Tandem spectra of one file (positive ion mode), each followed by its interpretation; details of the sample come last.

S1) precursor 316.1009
136.0383 : 100 = C7H6NO2+
108.0440 : 24 = C6H6NO+
178.0486 : 23 = C9H8NO3+
154.0496 : 21 = C7H8NO3+
121.0281 : 12 = C7H5O2+
190.0484 : 8 = C10H8NO3+
97.0281 : 8 = C5H5O2+
160.0384 : 7 = C9H6NO2+
85.0291 : 6 = C4H5O2+
148.0372 : 6
120.0455 : 6
166.0469 : 5
110.0602 : 5 = C6H8NO+
244.0553 : 5
137.0411 : 5
196.0601 : 5 = C9H10NO4+
92.0499 : 4 = C6H6N+
146.0576 : 4
179.0522 : 4
146.0227 : 4
104.0478 : 4
208.0616 : 4
-> Likely formula C13H17NO8 ([M+H]+, ion C13H18NO8+). Eluted at 61 s.
Structure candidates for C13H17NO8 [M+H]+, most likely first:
- O=C(O)c1cc(NC2OC(CO)C(O)C(O)C2O)ccc1O, p=0.18
- O=C(O)c1cccc(O)c1NC1OC(CO)C(O)C(O)C1O (in silico), p=0.04
- none of these, p=0.78

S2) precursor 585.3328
371.2020 : 100 = C15H27N6O5+
585.3346 : 62 = C25H45N8O8+ (precursor)
299.2156 : 22
211.1524 : 21 = C8H17N7+•
372.2056 : 21
354.1748 : 19
215.1365 : 18
157.1089 : 11
486.2628 : 10
112.0886 : 9
568.3036 : 9
282.1916 : 8 = C13H24N5O2+
228.1776 : 7
312.1541 : 7 = C14H22N3O5+
330.1679 : 7 = C19H24NO4+
212.1598 : 5
300.2179 : 5
256.1768 : 4 = C11H22N5O2+
213.0865 : 4 = C9H13N2O4+
239.1453 : 4
355.1736 : 4
185.0914 : 3
-> Likely formula C25H44N8O8 ([M+H]+, ion C25H45N8O8+). Eluted at 165 s.
Structure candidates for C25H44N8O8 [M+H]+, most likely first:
- CC(C)C(NC(=O)C1CCCN1C(=O)C(CC(=O)O)NC(=O)C(NC(=O)C(N)CCCNC(=N)N)C(C)C)C(=O)O (in silico), p=0.17
- none of these, p=0.83

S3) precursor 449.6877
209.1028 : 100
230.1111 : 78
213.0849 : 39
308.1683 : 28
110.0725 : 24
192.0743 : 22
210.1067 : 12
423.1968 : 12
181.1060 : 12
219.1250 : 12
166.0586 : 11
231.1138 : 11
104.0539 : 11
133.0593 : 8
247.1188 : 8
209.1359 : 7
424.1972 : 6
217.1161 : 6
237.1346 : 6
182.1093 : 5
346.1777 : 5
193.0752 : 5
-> Unassigned. Eluted at 169 s.

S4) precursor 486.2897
187.1077 : 100 = C8H15N2O3+
185.1631 : 40
185.0934 : 31 = C11H11N3+•
157.0951 : 19
274.1375 : 19
213.1565 : 12
129.1005 : 12
120.0824 : 9
167.0805 : 9 = C8H11N2O2+
136.0756 : 7 = C8H10NO+
86.0958 : 6 = C5H12N+
245.1121 : 5 = C10H17N2O5+
258.1085 : 5 = C10H16N3O5+
175.1150 : 5
293.1137 : 5
195.0748 : 5
201.1260 : 4 = C14H17O+
275.1376 : 4
214.1609 : 4
186.0907 : 4 = C12H12NO+
143.1161 : 4
229.1577 : 4 = C16H21O+
-> Likely formula C22H39N5O7 ([M+H]+, ion C22H40N5O7+). Likely class: Polypeptides. Eluted at 171 s.
Structure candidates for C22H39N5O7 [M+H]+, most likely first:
- CC(C)CC(NC(=O)C(N)C(C)C)C(=O)NC(CO)C(=O)N1CCCC1C(=O)NC(C)C(=O)O, p=0.30
- CCC(C)C(NC(=O)C(N)C(C)C)C(=O)NC(CO)C(=O)N1CCCC1C(=O)NC(C)C(=O)O (in silico), p=0.05
- none of these, p=0.65

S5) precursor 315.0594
279.0380 : 100
235.0481 : 38
251.0418 : 36 = C11H9NO6+•
297.0507 : 30 = C15H9N2O5+
179.0579 : 22
195.0531 : 21
223.0481 : 18
207.0528 : 18
253.0601 : 17 = C14H9N2O3+
280.0420 : 15
116.0697 : 10
196.0366 : 10
269.0560 : 8 = C14H9N2O4+
236.0488 : 7
281.0427 : 6
254.0613 : 5
224.0500 : 5
108.0502 : 5
166.0472 : 4
298.0462 : 4
241.0551 : 4
167.0613 : 4
-> Likely formula C15H10N2O6 ([M+H]+, ion C15H11N2O6+). Eluted at 172 s.

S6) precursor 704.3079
231.0969 : 100
355.1608 : 12
438.1915 : 11
286.1364 : 11
201.1262 : 8
357.1711 : 7
171.0746 : 7
201.0798 : 6
371.1807 : 6
456.1996 : 6
669.2857 : 6
383.1558 : 6
187.1046 : 6
332.1430 : 6
232.0987 : 6
474.2236 : 6
337.1440 : 5
163.0386 : 5 = C9H7O3+
361.1361 : 5
171.1117 : 5 = C8H15N2O2+
668.2944 : 5
258.1083 : 5
-> Best formula C35H39F2N9O5 as [M+H]+; not identified further. Eluted at 173 s.

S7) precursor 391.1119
178.0492 : 100 = C9H8NO3+
196.0596 : 68 = C9H10NO4+
136.0390 : 52 = C7H6NO2+
179.0525 : 10
197.0630 : 7
108.0445 : 6 = C6H6NO+
152.0702 : 4 = C8H10NO2+
137.0418 : 3
154.0492 : 3
110.0605 : 2
-> Ion formula C18H19N2O8+; adduct and structure open. Likely class: Benzene and substituted derivatives. Eluted at 176 s.

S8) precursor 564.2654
187.1068 : 100 = C8H15N2O3+
249.1206 : 51
120.0800 : 16 = C8H10N+
231.1068 : 10
129.1027 : 9 = C6H13N2O+
102.0565 : 9
259.1037 : 8 = C9H15N4O5+
277.1219 : 7 = C19H17O2+
314.1476 : 7 = C17H20N3O3+
215.1026 : 6 = C9H15N2O4+
288.1539 : 6 = C12H22N3O5+
201.1188 : 5
315.1410 : 5
227.0975 : 5 = C5H15N4O6+
250.1204 : 5
245.1860 : 4 = C12H25N2O3+
188.1193 : 4
210.0774 : 4 = C11H8N5+
186.0921 : 4
342.1513 : 4
181.0974 : 4 = C9H13N2O2+
289.1500 : 4 = C11H21N4O5+
-> Likely formula C26H37N5O9 ([M+H]+, ion C26H38N5O9+). Likely class: Polypeptides. Eluted at 183 s.
Structure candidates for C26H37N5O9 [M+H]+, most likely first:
- CC(NC(=O)C1CCCN1C(=O)C(NC(=O)C(Cc1ccccc1)NC(=O)C(N)CCC(=O)O)C(C)O)C(=O)O (in silico), p=0.20
- none of these, p=0.80

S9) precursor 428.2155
273.1216 : 100 = C15H17N2O3+
255.1103 : 33 = C12H17NO5+•
274.1266 : 15
120.0820 : 13
291.1329 : 10 = C15H19N2O4+
138.0906 : 7 = C8H12NO+
110.0759 : 7
227.1123 : 6
201.1255 : 6
229.1522 : 6
256.1151 : 6
136.0739 : 6
183.1129 : 6 = C9H15N2O2+
173.1318 : 5 = C13H17+
221.1213 : 5
214.1013 : 5
129.1008 : 5
143.1153 : 5
187.1458 : 4
259.1058 : 4 = C14H15N2O3+
132.0980 : 4
261.0882 : 4
-> Ion formula C23H30N3O5+; adduct and structure open. Eluted at 194 s.

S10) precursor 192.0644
128.0489 : 100 = C9H6N+
132.0451 : 52
146.0600 : 51 = C9H8NO+
129.0475 : 19
104.0483 : 13 = C7H6N+
117.0554 : 9
91.0554 : 7
147.0628 : 6
118.0624 : 5
103.0556 : 5
130.0605 : 4
92.0603 : 3
105.0525 : 3
130.0432 : 3
101.0399 : 3
96.0399 : 2
105.0748 : 2
106.0669 : 2
-> Tentative composition C10H10NO3+. This ion alone may not settle the call. Eluted at 197 s.

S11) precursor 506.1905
315.1319 : 100 = C17H19N2O4+
269.1270 : 88 = C16H17N2O2+
136.0746 : 64 = C8H10NO+
254.1169 : 35 = C16H16NO2+
298.1050 : 30 = C14H18O7+•
270.1294 : 29
280.0971 : 25 = C17H14NO3+
478.2032 : 25
433.1953 : 18
252.1053 : 16
387.1680 : 13 = C24H23N2O3+
176.0710 : 13 = C10H10NO2+
389.2152 : 13
223.1157 : 12
215.1404 : 12 = C13H17N3+•
243.1316 : 12
130.0672 : 12
120.0783 : 11
119.0700 : 11 = C5H11O3+
316.1374 : 11
137.0782 : 11
255.1163 : 11 = C20H15+
-> Likely formula C27H27N3O7 ([M+H]+, ion C27H28N3O7+). Likely class: Carboxylic acids and derivatives. Eluted at 197 s.
Structure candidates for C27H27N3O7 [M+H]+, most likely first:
- NC1Cc2ccc(O)c(c2)Oc2ccc(cc2)CC(C(=O)O)NC(=O)C(Cc2ccc(O)cc2)NC1=O (in silico), p=0.14
- NC1Cc2ccc(cc2)Oc2cc(ccc2O)CC(C(=O)O)N=C(O)C(Cc2ccc(O)cc2)N=C1O (in silico), p=0.03
- none of these, p=0.83

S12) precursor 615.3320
185.0912 : 100 = C8H13N2O3+
387.2214 : 94
201.1224 : 87 = C9H17N2O3+
280.1634 : 61
167.0808 : 60 = C8H11N2O2+
157.0971 : 41 = C7H13N2O2+
298.1749 : 33 = C14H24N3O4+
203.1375 : 33 = C9H19N2O3+
388.2238 : 21
229.1167 : 20 = C10H17N2O4+
173.1276 : 19 = C8H17N2O2+
290.1683 : 16
395.1915 : 13
202.1236 : 12
270.1785 : 10
369.2104 : 10 = C16H33O9+
86.0984 : 9
252.1694 : 9 = C13H22N3O2+
326.1710 : 8 = C15H24N3O5+
281.1669 : 7
186.0937 : 7
413.2018 : 7 = C18H29N4O7+
-> Likely formula C27H46N6O10 ([M+H]+, ion C27H47N6O10+). Likely class: Polypeptides. Eluted at 216 s.

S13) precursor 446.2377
245.0903 : 100
159.0913 : 88 = C10H11N2+
144.0816 : 37
157.1339 : 23 = C8H17N2O+
132.0815 : 21
203.0818 : 20 = C11H11N2O2+
130.0648 : 16 = C9H8N+
170.0599 : 14 = C11H8NO+
160.0937 : 14
246.0948 : 12
262.1186 : 10 = C13H16N3O3+
173.1268 : 9
160.0755 : 7 = C10H10NO+
129.1015 : 6 = C6H13N2O+
187.1460 : 6
187.0869 : 6 = C11H11N2O+
185.1591 : 5
86.0950 : 5
141.0993 : 5
142.1158 : 5
188.0760 : 5
189.0976 : 5 = C6H13N4O3+
-> Likely formula C22H31N5O5 ([M+H]+, ion C22H32N5O5+). Likely class: Polypeptides. Eluted at 221 s.
Structure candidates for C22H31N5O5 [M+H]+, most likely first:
- CC(C)CC(NC(=O)C(C)N)C(=O)NC(Cc1c[nH]c2ccccc12)C(=O)NCC(=O)O (in silico), p=0.07
- CCC(C)C(NC(=O)C(C)N)C(=O)NC(Cc1c[nH]c2ccccc12)C(=O)NCC(=O)O (in silico), p=0.03
- none of these, p=0.90

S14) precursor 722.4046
244.1274 : 100 = C10H18N3O4+
129.1021 : 76 = C6H13N2O+
722.4036 : 68 = C34H56N7O10+ (precursor)
226.1174 : 57 = C10H16N3O3+
444.2474 : 39 = C24H34N3O5+
316.1473 : 23
591.3089 : 21
592.3123 : 20
201.1220 : 20 = C9H17N2O3+
173.1277 : 19 = C8H17N2O2+
407.2606 : 19 = C16H35N6O6+
245.1318 : 12
130.1073 : 11
522.2838 : 10
279.1743 : 10 = C20H23O+
202.1282 : 8
357.2259 : 8
391.1977 : 8
312.1838 : 7
367.1974 : 6 = C17H27N4O5+
89.0599 : 6
456.2007 : 6 = C25H30NO7+
-> Likely formula C34H55N7O10 ([M+H]+, ion C34H56N7O10+). Eluted at 224 s.

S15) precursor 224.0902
108.0445 : 100 = C6H6NO+
136.0386 : 66 = C7H6NO2+
206.0802 : 23 = C11H12NO3+
80.0526 : 20
93.0686 : 12 = C7H9+
178.0852 : 10 = C10H12NO2+
130.0645 : 9 = C9H8N+
109.0493 : 8
179.0919 : 6
122.0000 : 6
81.0561 : 6
77.0390 : 6 = C6H5+
136.1101 : 6
147.0928 : 5
149.0190 : 5
104.0596 : 5
106.0752 : 5
117.0486 : 5
182.0793 : 5
81.0733 : 5
173.0065 : 4
126.0534 : 4
-> Likely formula C11H13NO4 ([M+H]+, ion C11H14NO4+). Likely class: Benzene and substituted derivatives. Eluted at 229 s.
Structure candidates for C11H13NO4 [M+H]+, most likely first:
- 5-(butanoylamino)-2-hydroxybenzoic acid, CCCC(=O)Nc1ccc(O)c(C(=O)O)c1, p=0.48
- 2-hydroxy-5-(2-methylpropanoylamino)benzoic acid, CC(C)C(=O)Nc1ccc(O)c(C(=O)O)c1, p=0.06
- none of these, p=0.46

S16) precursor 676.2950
267.1477 : 100 = C17H19N2O+
120.0808 : 63 = C8H10N+
295.1425 : 40 = C18H19N2O2+
133.0841 : 24
217.0783 : 20
268.1531 : 20
166.0860 : 20 = C9H12NO2+
277.1187 : 17
89.0604 : 11
424.1845 : 11 = C23H26N3O5+
171.0758 : 10 = C7H11N2O3+
481.2617 : 9
129.1016 : 9 = C6H13N2O+
199.0723 : 9
215.1361 : 8
121.0833 : 8
482.2831 : 7
364.1455 : 7 = C12H22N5O8+
199.0979 : 7 = C11H11N4+
102.0558 : 6
180.1067 : 6
249.1258 : 6 = C18H17O+
-> Likely formula C35H41N5O9 ([M+H]+, ion C35H42N5O9+). Likely class: Carboxylic acids and derivatives. Eluted at 243 s.
Structure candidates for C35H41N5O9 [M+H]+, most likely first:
- NC(Cc1ccccc1)C(=O)NC(Cc1ccccc1)C(=O)NC(CCC(=O)O)C(=O)NC(CO)C(=O)NC(Cc1ccccc1)C(=O)O (in silico), p=0.20
- none of these, p=0.80

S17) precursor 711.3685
217.1166 : 100
261.1585 : 46 = C15H21N2O2+
330.1797 : 32 = C18H24N3O3+
348.1931 : 32
120.0799 : 31 = C8H10N+
233.1642 : 22 = C14H21N2O+
218.1209 : 19
331.1811 : 11
262.1617 : 10
364.1826 : 10
449.2514 : 9
245.1300 : 8
303.1647 : 6 = C12H23N4O5+
477.2521 : 6 = C20H37N4O9+
711.3727 : 5 = C36H51N6O9+ (precursor)
349.1891 : 5 = C22H25N2O2+
219.1201 : 5
199.1070 : 4 = C9H15N2O3+
346.1714 : 4 = C13H24N5O6+
129.0988 : 4
467.2668 : 4
478.2561 : 4
-> Likely formula C36H50N6O9 ([M+H]+, ion C36H51N6O9+). Likely class: Polypeptides. Eluted at 247 s.

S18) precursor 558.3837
227.1733 : 100
199.1780 : 91
233.1450 : 48
201.1215 : 27
213.1581 : 19
173.1280 : 15 = C8H17N2O2+
314.2053 : 14 = C15H28N3O4+
200.1842 : 14
180.0970 : 14 = C5H14N3O4+
228.1727 : 11
183.1077 : 10 = C4H15N4O4+
120.0807 : 10 = C8H10N+
326.2412 : 10
129.1030 : 10
332.2189 : 9
110.0716 : 9 = C5H8N3+
86.0960 : 9 = C5H12N+
243.1659 : 8
274.1151 : 8
202.1281 : 8
391.1305 : 7
212.0758 : 7 = C6H14NO7+
-> Likely formula C27H51N5O7 ([M+H]+, ion C27H52N5O7+). Eluted at 247 s.

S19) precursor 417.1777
107.0489 : 100 = C7H7O+
188.0697 : 98 = C11H10NO2+
130.0646 : 36 = C9H8N+
234.0895 : 31 = C16H12NO+
146.0603 : 28 = C9H8NO+
294.1354 : 19 = C18H18N2O2+•
294.1115 : 15 = C18H16NO3+
144.0792 : 10
189.0699 : 10 = C15H9+
108.0538 : 8
295.1178 : 8
145.0801 : 7
156.0794 : 7 = C11H10N+
241.0907 : 6
239.1158 : 6
147.0588 : 6
236.1034 : 6
124.0762 : 5 = C7H10NO+
132.0791 : 5
200.0668 : 5
158.0601 : 5 = C10H8NO+
199.0831 : 5
-> Likely formula C25H24N2O4 ([M+H]+, ion C25H25N2O4+). Eluted at 254 s.

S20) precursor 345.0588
330.0353 : 100 = C16H10O8+•
345.0580 : 19 = C17H13O8+ (precursor)
331.0394 : 17
137.0231 : 16 = C7H5O3+
329.0292 : 16 = C16H9O8+
302.0408 : 14 = C15H10O7+•
273.0361 : 13
256.0364 : 12 = C14H8O5+•
301.0337 : 9 = C15H9O7+
272.0290 : 7
245.0438 : 7 = C13H9O5+
274.0460 : 6
285.0351 : 6
228.0395 : 5
257.0404 : 5
232.0352 : 5
244.0389 : 5
284.0346 : 5
181.0132 : 3
255.0246 : 3
227.0305 : 3
216.0414 : 3
-> Likely formula C17H12O8 ([M+H]+, ion C17H13O8+). Likely class: Flavonoids. Eluted at 311 s.
Structure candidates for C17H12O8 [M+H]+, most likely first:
- 5,3',4'-Trihydroxy-3-methoxy-6,7-methylenedioxyflavone, COc1c(-c2ccc(O)c(O)c2)oc2cc3c(c(O)c2c1=O)OCO3, p=0.48
- Wharangin, COc1c(-c2ccc(O)c(O)c2)oc2c3c(cc(O)c2c1=O)OCO3, p=0.06
- none of these, p=0.46

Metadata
Organisms in the study include: Homo sapiens, Bacteria
MS platform: Orbitrap Fusion
Preparation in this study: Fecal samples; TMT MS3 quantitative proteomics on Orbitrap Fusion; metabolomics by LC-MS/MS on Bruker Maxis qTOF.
Study: UC Severity Multiomics MSV000082094
Repository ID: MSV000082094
